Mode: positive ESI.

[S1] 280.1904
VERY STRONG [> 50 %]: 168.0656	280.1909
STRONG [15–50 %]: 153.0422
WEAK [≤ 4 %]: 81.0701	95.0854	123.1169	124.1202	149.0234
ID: Ion C16H26NO3+, likely [M+H]+ of C16H25NO3; structure open. Observed at 325 s.
Possible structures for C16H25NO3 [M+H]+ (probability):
  0.12 octyl 3-amino-4-methoxybenzoate, CCCCCCCCOC(=O)c1ccc(OC)c(N)c1
  0.07 octan-2-yl 3-amino-4-methoxybenzoate, CCCCCCC(C)OC(=O)c1ccc(OC)c(N)c1
  0.04 2-ethylhexyl 3-amino-4-methoxybenzoate, CCCCC(CC)COC(=O)c1ccc(OC)c(N)c1
  0.77 not listed
Peak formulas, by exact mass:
  81.0701: C6H9+
  153.0422: C7H7NO3+•
  168.0656: C8H10NO3+
  280.1909: C16H26NO3+ (precursor)

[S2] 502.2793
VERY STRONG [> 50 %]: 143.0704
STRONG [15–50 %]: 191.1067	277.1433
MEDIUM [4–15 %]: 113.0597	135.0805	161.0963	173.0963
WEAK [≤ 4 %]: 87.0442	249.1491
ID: Ion C28H40NO7+, likely [M+NH4]+ of C28H36O7; structure open. Observed at 325 s.
Peak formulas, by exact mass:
  113.0597: C6H9O2+
  135.0805: C9H11O+
  143.0704: C7H11O3+
  161.0963: C11H13O+
  173.0963: C12H13O+
  191.1067: C12H15O2+
  277.1433: C16H21O4+

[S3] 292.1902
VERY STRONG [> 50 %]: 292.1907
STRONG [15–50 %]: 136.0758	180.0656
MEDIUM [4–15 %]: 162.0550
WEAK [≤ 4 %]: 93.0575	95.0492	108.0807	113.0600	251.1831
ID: Ion C17H26NO3+, likely [M+H]+ of C17H25NO3; structure open. Observed at 327 s.
Possible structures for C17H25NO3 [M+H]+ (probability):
  0.14 octyl 4-acetamidobenzoate, CCCCCCCCOC(=O)c1ccc(NC(C)=O)cc1 (in silico)
  0.05 CCCCCCCCOC(=O)c1ccc(N(C)C=O)cc1 (in silico)
  0.81 not listed
Peak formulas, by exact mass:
  95.0492: C6H7O+
  108.0807: C7H10N+
  136.0758: C8H10NO+
  162.0550: C9H8NO2+
  180.0656: C9H10NO3+
  292.1907: C17H26NO3+ (precursor)

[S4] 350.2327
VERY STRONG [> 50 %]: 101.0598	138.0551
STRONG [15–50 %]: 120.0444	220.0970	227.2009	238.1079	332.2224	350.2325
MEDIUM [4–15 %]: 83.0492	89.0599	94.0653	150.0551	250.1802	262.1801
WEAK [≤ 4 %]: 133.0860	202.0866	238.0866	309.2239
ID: Composition C20H32NO4+; not identified further. Observed at 328 s.
Peak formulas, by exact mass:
  83.0492: C5H7O+
  94.0653: C6H8N+
  101.0598: C5H9O2+
  120.0444: C7H6NO+
  138.0551: C7H8NO2+
  150.0551: C8H8NO2+
  220.0970: C12H14NO3+
  227.2009: C14H27O2+
  238.1079: C12H16NO4+
  250.1802: C15H24NO2+
  262.1801: C16H24NO2+ loss of C4H8O2
  332.2224: C20H30NO3+ loss of H2O
  350.2325: C20H32NO4+ (precursor)

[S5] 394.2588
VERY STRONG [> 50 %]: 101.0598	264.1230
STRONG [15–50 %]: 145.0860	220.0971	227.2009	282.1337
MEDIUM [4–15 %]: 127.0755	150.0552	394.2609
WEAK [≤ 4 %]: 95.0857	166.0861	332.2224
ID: Composition C22H36NO5+; not identified further. Observed at 330 s.
Peak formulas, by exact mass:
  101.0598: C5H9O2+
  127.0755: C7H11O2+
  145.0860: C7H13O3+
  150.0552: C8H8NO2+
  220.0971: C12H14NO3+
  227.2009: C14H27O2+
  264.1230: C14H18NO4+
  282.1337: C14H20NO5+
  394.2609: C22H36NO5+ (precursor)

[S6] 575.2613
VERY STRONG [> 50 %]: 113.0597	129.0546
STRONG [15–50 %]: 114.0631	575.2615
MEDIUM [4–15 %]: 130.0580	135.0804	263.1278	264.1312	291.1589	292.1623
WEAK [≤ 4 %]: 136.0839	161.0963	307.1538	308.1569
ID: Ion C32H40NaO8+, likely [M+Na]+ of C32H40O8; structure open. Another ion of the same compound would help confirm this. Observed at 334 s.
Peak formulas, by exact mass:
  113.0597: C6H9O2+
  129.0546: C6H9O3+
  135.0804: C9H11O+
  263.1278: C15H19O4+
  291.1589: C17H23O4+
  575.2615: C32H40NaO8+ (precursor)

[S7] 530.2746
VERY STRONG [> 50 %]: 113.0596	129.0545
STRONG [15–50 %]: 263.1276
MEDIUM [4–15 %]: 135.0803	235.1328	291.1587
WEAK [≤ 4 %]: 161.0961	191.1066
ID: Ion C29H40NO8+, likely [M+NH4]+ of C29H36O8; structure open. Observed at 337 s.
Peak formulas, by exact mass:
  113.0596: C6H9O2+
  129.0545: C6H9O3+
  135.0803: C9H11O+
  235.1328: C14H19O3+
  263.1276: C15H19O4+
  291.1587: C17H23O4+

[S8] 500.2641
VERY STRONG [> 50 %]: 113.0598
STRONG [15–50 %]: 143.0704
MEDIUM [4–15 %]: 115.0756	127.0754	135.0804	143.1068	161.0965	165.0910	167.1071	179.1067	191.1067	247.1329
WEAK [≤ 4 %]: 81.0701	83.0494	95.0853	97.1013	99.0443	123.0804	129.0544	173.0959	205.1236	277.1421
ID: Ion C28H38NO7+, likely [M+NH4]+ of C28H34O7; structure open. Observed at 342 s.
Possible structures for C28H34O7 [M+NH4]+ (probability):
  0.14 C=C(C)C(=O)OCCOc1ccc(C(C)(C)c2ccc(OCC(O)COC(=O)C(=C)C)cc2)cc1
  0.06 C=C(C)C(=O)OCCOc1ccc(C(C)(C)c2ccc(OCCOC(=O)C(=C)COC)cc2)cc1 (in silico)
  0.80 not listed
Peak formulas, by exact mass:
  113.0598: C6H9O2+
  115.0756: C6H11O2+
  127.0754: C7H11O2+
  135.0804: C9H11O+
  143.0704: C7H11O3+
  143.1068: C8H15O2+
  161.0965: C11H13O+
  165.0910: C10H13O2+
  167.1071: C10H15O2+
  179.1067: C11H15O2+
  191.1067: C12H15O2+
  247.1329: C15H19O3+

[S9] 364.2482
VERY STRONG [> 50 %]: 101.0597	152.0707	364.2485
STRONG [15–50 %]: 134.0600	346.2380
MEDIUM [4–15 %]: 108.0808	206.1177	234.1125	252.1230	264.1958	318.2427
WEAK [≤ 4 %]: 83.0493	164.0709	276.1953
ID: Ion C21H34NO4+, likely [M+H]+ of C21H33NO4; structure open. Likely class: Benzene and substituted derivatives. Observed at 347 s.
Peak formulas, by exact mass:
  101.0597: C5H9O2+
  108.0808: C7H10N+
  134.0600: C8H8NO+
  152.0707: C8H10NO2+
  206.1177: C12H16NO2+
  234.1125: C13H16NO3+
  252.1230: C13H18NO4+
  264.1958: C16H26NO2+
  318.2427: C20H32NO2+ loss of CH2O2
  346.2380: C21H32NO3+ loss of H2O
  364.2485: C21H34NO4+ (precursor)

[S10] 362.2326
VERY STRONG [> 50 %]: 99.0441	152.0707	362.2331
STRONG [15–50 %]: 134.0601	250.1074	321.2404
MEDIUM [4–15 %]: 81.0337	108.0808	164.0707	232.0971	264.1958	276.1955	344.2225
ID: Ion C21H32NO4+, likely [M+H]+ of C21H31NO4; structure open. Observed at 348 s.
Peak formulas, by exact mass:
  81.0337: C5H5O+
  99.0441: C5H7O2+
  108.0808: C7H10N+
  134.0601: C8H8NO+
  152.0707: C8H10NO2+
  164.0707: C9H10NO2+
  232.0971: C13H14NO3+
  250.1074: C13H16NO4+
  264.1958: C16H26NO2+ loss of C5H6O2
  276.1955: C17H26NO2+ loss of C4H6O2
  344.2225: C21H30NO3+ loss of H2O
  362.2331: C21H32NO4+ (precursor)

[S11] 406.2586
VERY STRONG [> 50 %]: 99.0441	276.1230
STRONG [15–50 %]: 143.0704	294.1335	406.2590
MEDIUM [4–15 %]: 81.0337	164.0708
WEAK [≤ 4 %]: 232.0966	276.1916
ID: Ion formula probably C23H36NO5+. Observed at 348 s.
Peak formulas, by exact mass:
  81.0337: C5H5O+
  99.0441: C5H7O2+
  143.0704: C7H11O3+
  164.0708: C9H10NO2+
  276.1230: C15H18NO4+
  294.1335: C15H20NO5+
  406.2590: C23H36NO5+ (precursor)

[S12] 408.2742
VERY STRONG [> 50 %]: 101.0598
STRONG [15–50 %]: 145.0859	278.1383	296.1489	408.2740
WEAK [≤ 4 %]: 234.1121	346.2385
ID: Composition C23H38NO5+; not identified further. Observed at 350 s.
Peak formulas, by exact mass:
  101.0598: C5H9O2+
  145.0859: C7H13O3+
  278.1383: C15H20NO4+
  296.1489: C15H22NO5+
  408.2740: C23H38NO5+ (precursor)

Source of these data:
Sample origin: Homo sapiens
MS platform: Q Exactive
This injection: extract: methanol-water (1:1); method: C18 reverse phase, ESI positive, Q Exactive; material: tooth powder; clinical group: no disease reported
Dataset: phase2 1000 teeth
Accession: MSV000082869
